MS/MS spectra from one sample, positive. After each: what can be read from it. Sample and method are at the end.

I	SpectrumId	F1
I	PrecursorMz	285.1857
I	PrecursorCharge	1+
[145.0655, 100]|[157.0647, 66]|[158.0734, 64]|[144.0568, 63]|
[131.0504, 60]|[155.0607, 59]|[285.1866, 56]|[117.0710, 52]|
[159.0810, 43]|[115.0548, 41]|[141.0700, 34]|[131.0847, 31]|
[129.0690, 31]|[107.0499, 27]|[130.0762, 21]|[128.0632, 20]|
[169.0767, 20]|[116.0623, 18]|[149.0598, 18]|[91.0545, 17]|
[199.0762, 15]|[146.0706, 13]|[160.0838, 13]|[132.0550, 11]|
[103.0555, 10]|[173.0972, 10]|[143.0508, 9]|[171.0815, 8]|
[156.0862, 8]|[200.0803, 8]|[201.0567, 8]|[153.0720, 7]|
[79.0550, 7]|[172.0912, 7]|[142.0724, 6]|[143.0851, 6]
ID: The ion is C19H25O2+. Retention 7.8 min.
Annotated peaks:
  m/z 79.0550 C6H7+
  m/z 91.0545 C7H7+
  m/z 103.0555 C8H7+
  m/z 107.0499 C7H7O+
  m/z 115.0548 C9H7+
  m/z 116.0623 C9H8+•
  m/z 117.0710 C9H9+
  m/z 128.0632 C10H8+•
  m/z 131.0504 C9H7O+
  m/z 141.0700 C11H9+
  m/z 143.0851 C11H11+
  m/z 144.0568 C10H8O+•
  m/z 145.0655 C10H9O+
  m/z 149.0598 C9H9O2+
  m/z 157.0647 C11H9O+
  m/z 158.0734 C11H10O+•
  m/z 159.0810 C11H11O+
  m/z 171.0815 C12H11O+
  m/z 173.0972 C12H13O+
  m/z 199.0762 C13H11O2+
  m/z 285.1866 C19H25O2+ precursor

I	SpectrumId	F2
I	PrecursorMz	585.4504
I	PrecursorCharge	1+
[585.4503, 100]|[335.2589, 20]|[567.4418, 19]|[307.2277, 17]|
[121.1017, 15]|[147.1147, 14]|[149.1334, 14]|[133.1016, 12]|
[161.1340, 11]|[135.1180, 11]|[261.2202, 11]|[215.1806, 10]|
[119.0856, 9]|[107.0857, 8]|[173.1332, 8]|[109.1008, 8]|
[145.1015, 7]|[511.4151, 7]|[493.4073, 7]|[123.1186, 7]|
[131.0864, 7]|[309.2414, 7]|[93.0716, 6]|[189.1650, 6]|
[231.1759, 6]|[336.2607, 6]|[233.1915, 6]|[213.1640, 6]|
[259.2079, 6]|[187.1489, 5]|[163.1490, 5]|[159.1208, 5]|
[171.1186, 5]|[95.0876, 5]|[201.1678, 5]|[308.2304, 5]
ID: Best ion formula, uncertain: C37H61O5+. Retention 9.8 min.
Annotated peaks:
  m/z 107.0857 C8H11+
  m/z 109.1008 C8H13+
  m/z 119.0856 C9H11+
  m/z 121.1017 C9H13+
  m/z 131.0864 C10H11+
  m/z 133.1016 C10H13+
  m/z 135.1180 C10H15+
  m/z 145.1015 C11H13+
  m/z 149.1334 C11H17+
  m/z 161.1340 C12H17+
  m/z 163.1490 C12H19+
  m/z 173.1332 C13H17+
  m/z 187.1489 C14H19+
  m/z 189.1650 C14H21+
  m/z 213.1640 C16H21+
  m/z 215.1806 C16H23+
  m/z 231.1759 C16H23O+
  m/z 233.1915 C16H25O+
  m/z 307.2277 C19H31O3+
  m/z 335.2589 C21H35O3+
  m/z 493.4073 C34H53O2+
  m/z 511.4151 C34H55O3+
  m/z 567.4418 C37H59O4+
  m/z 585.4503 C37H61O5+ precursor

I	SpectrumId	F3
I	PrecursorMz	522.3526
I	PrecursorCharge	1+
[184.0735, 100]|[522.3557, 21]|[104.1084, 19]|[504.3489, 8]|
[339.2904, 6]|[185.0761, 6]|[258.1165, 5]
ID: The ion is C26H53NO7P+. Likely class: Glycerophospholipids. Retention 7.2 min.
Annotated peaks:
  m/z 184.0735 C5H15NO4P+
  m/z 339.2904 C21H39O3+
  m/z 504.3489 C26H51NO6P+
  m/z 522.3557 C26H53NO7P+ precursor

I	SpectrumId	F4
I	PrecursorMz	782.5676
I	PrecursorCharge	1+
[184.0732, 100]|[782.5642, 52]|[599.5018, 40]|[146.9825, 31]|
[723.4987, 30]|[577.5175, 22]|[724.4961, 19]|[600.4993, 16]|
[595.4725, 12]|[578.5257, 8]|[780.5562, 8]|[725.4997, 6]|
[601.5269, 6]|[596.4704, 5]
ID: Level 3: C42H82NO8P | [M+Na]+ | PC 34:1 or isomer. Class: phosphatidylcholine. Retention 9.5 min.
Annotated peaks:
  m/z 146.9825 C2H5NaO4P+
  m/z 577.5175 C35H70NaO4+
  m/z 599.5018 C37H68NaO4+
  m/z 600.4993 C36H67NNaO4+
  m/z 723.4987 C39H73NaO8P+
  m/z 782.5642 C42H82NNaO8P+ precursor

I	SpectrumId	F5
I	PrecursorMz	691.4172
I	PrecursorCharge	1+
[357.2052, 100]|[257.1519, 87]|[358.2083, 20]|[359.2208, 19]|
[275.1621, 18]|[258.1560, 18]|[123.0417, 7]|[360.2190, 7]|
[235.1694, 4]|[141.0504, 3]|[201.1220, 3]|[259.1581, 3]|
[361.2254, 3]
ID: The ion is C40H60NaO8+. Likely class: Prenol lipids. Retention 7.1 min.
Annotated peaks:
  m/z 123.0417 C5H8NaO2+
  m/z 235.1694 C15H23O2+
  m/z 257.1519 C15H22NaO2+
  m/z 275.1621 C15H24NaO3+
  m/z 357.2052 C20H30NaO4+
  m/z 359.2208 C20H32NaO4+

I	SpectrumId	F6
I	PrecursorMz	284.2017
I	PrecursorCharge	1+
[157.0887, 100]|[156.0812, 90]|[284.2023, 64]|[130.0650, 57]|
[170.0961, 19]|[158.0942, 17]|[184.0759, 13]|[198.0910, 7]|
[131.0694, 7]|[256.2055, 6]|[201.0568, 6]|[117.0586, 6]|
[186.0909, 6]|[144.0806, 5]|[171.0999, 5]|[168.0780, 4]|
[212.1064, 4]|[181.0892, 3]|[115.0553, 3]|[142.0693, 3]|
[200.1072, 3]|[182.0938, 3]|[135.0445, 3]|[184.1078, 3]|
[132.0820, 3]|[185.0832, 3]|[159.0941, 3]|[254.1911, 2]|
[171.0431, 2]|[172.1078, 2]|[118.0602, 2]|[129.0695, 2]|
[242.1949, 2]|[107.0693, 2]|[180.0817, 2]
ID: Likely formula C19H25NO ([M+H]+, ion C19H26NO+). Retention 7.0 min.
Annotated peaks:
  m/z 130.0650 C9H8N+
  m/z 144.0806 C10H10N+
  m/z 156.0812 C11H10N+
  m/z 157.0887 C11H11N+•
  m/z 170.0961 C12H12N+
  m/z 184.0759 C12H10NO+
  m/z 284.2023 C19H26NO+ precursor

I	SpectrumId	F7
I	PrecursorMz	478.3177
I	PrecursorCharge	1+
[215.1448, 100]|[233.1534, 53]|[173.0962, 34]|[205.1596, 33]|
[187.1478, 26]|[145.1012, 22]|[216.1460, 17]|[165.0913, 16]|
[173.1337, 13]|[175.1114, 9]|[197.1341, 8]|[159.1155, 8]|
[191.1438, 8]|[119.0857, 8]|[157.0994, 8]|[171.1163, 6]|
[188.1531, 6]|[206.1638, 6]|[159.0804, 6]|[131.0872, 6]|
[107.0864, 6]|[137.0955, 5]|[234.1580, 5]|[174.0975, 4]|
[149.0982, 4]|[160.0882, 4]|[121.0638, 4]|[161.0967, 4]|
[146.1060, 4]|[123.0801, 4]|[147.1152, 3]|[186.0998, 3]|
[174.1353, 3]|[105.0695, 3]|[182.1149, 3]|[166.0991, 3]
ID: Likely formula C27H40O6 ([M+NH4]+, ion C27H44NO6+). Likely class: Prenol lipids. Retention 7.3 min.
Annotated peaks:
  m/z 107.0864 C8H11+
  m/z 119.0857 C9H11+
  m/z 145.1012 C11H13+
  m/z 159.0804 C11H11O+
  m/z 165.0913 C10H13O2+
  m/z 173.0962 C12H13O+
  m/z 173.1337 C13H17+
  m/z 175.1114 C12H15O+
  m/z 191.1438 C13H19O+
  m/z 197.1341 C15H17+
  m/z 205.1596 C14H21O+
  m/z 215.1448 C15H19O+
  m/z 233.1534 C15H21O2+

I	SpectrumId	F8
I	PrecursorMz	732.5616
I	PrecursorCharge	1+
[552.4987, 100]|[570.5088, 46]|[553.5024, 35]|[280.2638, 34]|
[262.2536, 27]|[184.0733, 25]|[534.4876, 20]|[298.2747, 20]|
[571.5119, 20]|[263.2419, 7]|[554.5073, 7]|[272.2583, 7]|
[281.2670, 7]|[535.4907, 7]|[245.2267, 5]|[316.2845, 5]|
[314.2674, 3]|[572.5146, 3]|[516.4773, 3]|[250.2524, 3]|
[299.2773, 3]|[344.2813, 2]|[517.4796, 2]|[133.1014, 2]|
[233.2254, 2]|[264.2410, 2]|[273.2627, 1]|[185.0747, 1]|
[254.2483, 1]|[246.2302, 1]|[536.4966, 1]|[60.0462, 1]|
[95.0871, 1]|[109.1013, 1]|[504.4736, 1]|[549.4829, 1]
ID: Likely formula C40H77NO10 ([M+H]+, ion C40H78NO10+). Likely class: Sphingolipids. Retention 9.6 min.
Annotated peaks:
  m/z 184.0733 C9H12O4+•
  m/z 245.2267 C18H29+
  m/z 262.2536 C18H32N+
  m/z 272.2583 C16H34NO2+
  m/z 280.2638 C18H34NO+
  m/z 298.2747 C18H36NO2+
  m/z 316.2845 C18H38NO3+
  m/z 534.4876 C34H64NO3+
  m/z 552.4987 C34H66NO4+
  m/z 570.5088 C34H68NO5+

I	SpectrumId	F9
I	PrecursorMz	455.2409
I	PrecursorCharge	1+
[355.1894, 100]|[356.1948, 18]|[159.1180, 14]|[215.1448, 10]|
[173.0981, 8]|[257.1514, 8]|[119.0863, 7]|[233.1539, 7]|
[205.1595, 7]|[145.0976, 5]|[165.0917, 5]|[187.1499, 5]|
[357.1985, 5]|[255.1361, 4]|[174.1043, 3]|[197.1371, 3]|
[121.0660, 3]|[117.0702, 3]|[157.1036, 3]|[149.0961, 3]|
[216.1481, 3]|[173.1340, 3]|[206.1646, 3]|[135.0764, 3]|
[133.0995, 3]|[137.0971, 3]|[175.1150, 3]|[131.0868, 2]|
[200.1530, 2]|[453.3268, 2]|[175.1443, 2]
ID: Likely formula C25H36O6 ([M+Na]+, ion C25H36NaO6+). Likely class: Prenol lipids. Retention 7.3 min.
Annotated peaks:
  m/z 119.0863 C9H11+
  m/z 159.1180 C12H15+
  m/z 165.0917 C10H13O2+
  m/z 205.1595 C14H21O+
  m/z 233.1539 C15H21O2+
  m/z 257.1514 C15H22NaO2+
  m/z 355.1894 C20H28NaO4+

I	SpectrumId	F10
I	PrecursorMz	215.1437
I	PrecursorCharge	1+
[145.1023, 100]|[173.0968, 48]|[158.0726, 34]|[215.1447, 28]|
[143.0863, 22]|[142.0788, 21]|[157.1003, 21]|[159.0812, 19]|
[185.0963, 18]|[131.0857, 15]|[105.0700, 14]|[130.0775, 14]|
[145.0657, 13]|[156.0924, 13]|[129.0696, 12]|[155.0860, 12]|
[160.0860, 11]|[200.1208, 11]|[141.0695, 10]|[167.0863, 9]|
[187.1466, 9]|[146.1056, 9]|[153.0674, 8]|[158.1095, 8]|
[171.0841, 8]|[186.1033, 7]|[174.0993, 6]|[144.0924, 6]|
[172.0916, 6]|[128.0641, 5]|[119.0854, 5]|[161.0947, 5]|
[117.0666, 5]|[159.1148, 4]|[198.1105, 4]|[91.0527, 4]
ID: The ion is C15H19O+. Retention 7.3 min.
Annotated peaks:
  m/z 105.0700 C8H9+
  m/z 119.0854 C9H11+
  m/z 129.0696 C10H9+
  m/z 130.0775 C10H10+•
  m/z 131.0857 C10H11+
  m/z 141.0695 C11H9+
  m/z 142.0788 C11H10+•
  m/z 143.0863 C11H11+
  m/z 145.0657 C10H9O+
  m/z 145.1023 C11H13+
  m/z 155.0860 C12H11+
  m/z 158.0726 C11H10O+•
  m/z 159.0812 C11H11O+
  m/z 167.0863 C13H11+
  m/z 173.0968 C12H13O+
  m/z 185.0963 C13H13O+
  m/z 200.1208 C14H16O+•
  m/z 215.1447 C15H19O+ precursor

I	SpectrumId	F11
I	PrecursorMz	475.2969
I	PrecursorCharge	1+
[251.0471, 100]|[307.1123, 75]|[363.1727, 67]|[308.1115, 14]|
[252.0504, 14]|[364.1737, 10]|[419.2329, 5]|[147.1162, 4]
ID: Likely formula C28H43O4P ([M+H]+, ion C28H44O4P+). Likely class: Organic phosphoric acids and derivatives. Retention 8.3 min.
Annotated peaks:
  m/z 251.0471 C12H12O4P+
  m/z 363.1727 C20H28O4P+
Candidates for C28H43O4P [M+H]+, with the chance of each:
  30% bis(2,4-ditert-butylphenyl) hydrogen phosphate, CC(C)(C)c1ccc(OP(=O)(O)Oc2ccc(C(C)(C)C)cc2C(C)(C)C)c(C(C)(C)C)c1
  7% bis(2,6-ditert-butylphenyl) hydrogen phosphate, CC(C)(C)c1cccc(C(C)(C)C)c1OP(=O)(O)Oc1c(C(C)(C)C)cccc1C(C)(C)C
  4% CC(C)(C)CC(C)(C)c1ccc(OP(=O)(O)Oc2ccc(C(C)(C)CC(C)(C)C)cc2)cc1
  3% bis(3,5-ditert-butylphenyl) hydrogen phosphate, CC(C)(C)c1cc(OP(=O)(O)Oc2cc(C(C)(C)C)cc(C(C)(C)C)c2)cc(C(C)(C)C)c1
  56% none of these

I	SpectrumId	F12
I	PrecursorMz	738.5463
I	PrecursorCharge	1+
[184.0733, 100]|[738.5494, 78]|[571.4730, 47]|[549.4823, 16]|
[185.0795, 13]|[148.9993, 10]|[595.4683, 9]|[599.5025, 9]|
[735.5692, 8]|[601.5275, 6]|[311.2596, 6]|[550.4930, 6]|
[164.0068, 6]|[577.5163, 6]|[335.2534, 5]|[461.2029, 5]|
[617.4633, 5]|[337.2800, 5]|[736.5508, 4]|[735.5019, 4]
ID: [M+H]+ of PC O-34:5, C42H76NO7P (rule-based lipid annotation). Retention 9.9 min.
Annotated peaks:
  m/z 184.0733 C5H15NO4P+
  m/z 311.2596 C19H35O3+
  m/z 571.4730 C37H63O4+
  m/z 738.5494 C42H77NO7P+ precursor

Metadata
Source given for the study: food metagenome
MS platform: maXis
Preparation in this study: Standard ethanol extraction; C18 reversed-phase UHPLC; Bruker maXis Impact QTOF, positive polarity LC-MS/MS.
Sample metadata: material: orange carrot; method: C18 RP-UHPLC, positive mode, maXis Impact; extract: ethanol
Title: GFOP - Food - Plate20 fruit/veg
Keywords: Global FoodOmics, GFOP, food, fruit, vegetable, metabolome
